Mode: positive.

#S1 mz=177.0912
54.058 2
88.968 5
91.055 4 C7H7+ (C4H6O2 lost)
107.085 3 C8H11+ (C3H2O2 lost)
117.070 11 C9H9+ (C2H4O2 lost)
119.050 14 C8H7O+ (C3H6O lost)
128.951 12
131.086 12 C10H11+ (CH2O2 lost)
135.945 4
146.962 12
149.096 3 C10H13O+ (CO lost)
172.952 4
177.091 100 C11H13O2+ (precursor)
Interpretation: Ion formula C11H13O2+; adduct and structure open. Estimated probability 0.99. RT = 2.7 min.
Chance of each structure for C11H12O2 [M+H]+: Allyl phenylacetate, C=CCOC(=O)Cc1ccccc1 (16%); 4-(3-oxobutyl)benzaldehyde, CC(=O)CCc1ccc(C=O)cc1 (5%); other (79%)

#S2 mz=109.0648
55.018 1 C3H3O+ (C4H6 lost)
55.055 2 C4H7+ (C3H2O lost)
65.039 4 C5H5+ (C2H4O lost)
67.055 23 C5H7+ (C2H2O lost)
79.054 8 C6H7+ (CH2O lost)
81.070 31 C6H9+ (CO lost)
82.073 1
87.004 3
91.054 17 C7H7+ (H2O lost)
94.041 20 C6H6O+•
107.049 12
107.085 1
109.065 100 C7H9O+ (precursor)
Interpretation: Ion formula C7H9O+; adduct and structure open. Estimated probability 1.00. RT = 2.8 min

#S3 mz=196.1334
60.045 5 C2H6NO+ (C9H12O lost)
109.065 35 C7H9O+ (C4H9NO lost)
109.101 12 C8H13+ (C3H5NO2 lost)
136.112 10 C9H14N+ (C2H4O2 lost)
137.096 52 C9H13O+ (C2H5NO lost)
154.123 100 C9H16NO+ (C2H2O lost)
155.126 5
196.133 7 C11H18NO2+ (precursor)
Interpretation: Ion formula C11H18NO2+; adduct and structure open. Estimated probability 1.00. RT = 2.8 min

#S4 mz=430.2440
81.070 9 C6H9+
84.081 8 C5H10N+
99.044 6 C5H7O2+
102.091 7 C5H12NO+
115.039 13 C5H7O3+
123.117 30 C9H15+
159.065 28 C7H11O4+
176.092 4 C7H14NO4+
216.123 100 C10H18NO4+
217.127 4
242.139 4
430.244 21 C21H36NO8+ (precursor)
Interpretation: Ion formula C21H36NO8+; adduct and structure open. Likely class: Carboxylic acids and derivatives. Estimated probability 0.99. RT = 3.1 min

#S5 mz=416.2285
81.070 8 C6H9+
84.081 4 C5H10N+
89.060 17 C4H9O2+
102.091 7 C5H12NO+
123.117 33 C9H15+
133.087 6 C6H13O3+
145.050 23 C6H9O4+
202.107 100 C9H16NO4+
216.124 26 C10H18NO4+
228.123 4
416.227 37 C20H34NO8+ (precursor)
Interpretation: Likely formula C20H33NO8 ([M+H]+, ion C20H34NO8+). Estimated probability 0.93. RT = 2.6 min.
Chance of each structure for C20H33NO8 [M+H]+: COC(=O)CCC(=O)OC1CC(C)(C)N(CCOC(=O)CCC(=O)O)C(C)(C)C1 (in silico) (21%); other (79%)

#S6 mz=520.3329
80.983 3
87.044 5 C4H7O2+
89.060 100 C4H9O2+ (*CCOCCO)
115.846 3
133.086 54 C6H13O3+ (*CCOCCOCCO)
171.814 3
177.112 14 C8H17O4+ (*CCOCCOCCOCCO)
281.112 3
Interpretation: Best structure, with high confidence: undecaethylene glycol, OCCOCCOCCOCCOCCOCCOCCOCCOCCOCCOCCO (C22H46O12, [M+NH4]+). Likely class: Organooxygen compounds. Estimated probability 0.95. RT = 2.9 min.
Chance of each structure for C22H46O12 [M+NH4]+: undecaethylene glycol, OCCOCCOCCOCCOCCOCCOCCOCCOCCOCCOCCO (95%); other (5%)

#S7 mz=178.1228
67.055 28 C5H7+ (C6H9NO lost)
81.070 11 C6H9+ (C5H7NO lost)
91.054 9 C7H7+ (C4H9NO lost)
95.049 9 C6H7O+ (C5H9N lost)
95.086 13 C7H11+ (C4H5NO lost)
108.081 12 C7H10N+ (C4H6O lost)
109.065 41 C7H9O+ (C4H7N lost)
109.101 100 C8H13+ (C3H3NO lost)
119.049 20 C8H7O+ (C3H9N lost)
119.086 19 C9H11+ (C2H5NO lost)
122.060 14 C7H8NO+ (C4H8 lost)
136.112 61 C9H14N+ (C2H2O lost)
137.096 51 C9H13O+ (C2H3N lost)
178.123 77 C11H16NO+ (precursor)
Interpretation: Ion formula C11H16NO+; adduct and structure open. Estimated probability 0.98. RT = 2.8 min

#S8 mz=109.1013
55.055 7 C4H7+ (C4H6 lost)
67.055 99 C5H7+ (C3H6 lost)
69.070 3
79.054 7 C6H7+ (C2H6 lost)
81.070 33 C6H9+ (C2H4 lost)
87.004 9
107.085 4
109.101 100 C8H13+ (precursor)
Interpretation: Ion formula C8H13+; adduct and structure open. Estimated probability 1.00. RT = 2.7 min

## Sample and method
Sample origin: Mus musculus
Instrument: Q Exactive
Study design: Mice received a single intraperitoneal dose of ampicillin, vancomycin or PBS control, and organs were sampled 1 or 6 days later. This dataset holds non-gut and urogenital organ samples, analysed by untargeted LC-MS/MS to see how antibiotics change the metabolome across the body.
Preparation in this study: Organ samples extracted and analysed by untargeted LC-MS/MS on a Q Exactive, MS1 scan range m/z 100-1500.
Material: heart
Sex: female
Title: ABX 3D Mouse Plates 22-28
Keywords: 3DMouse
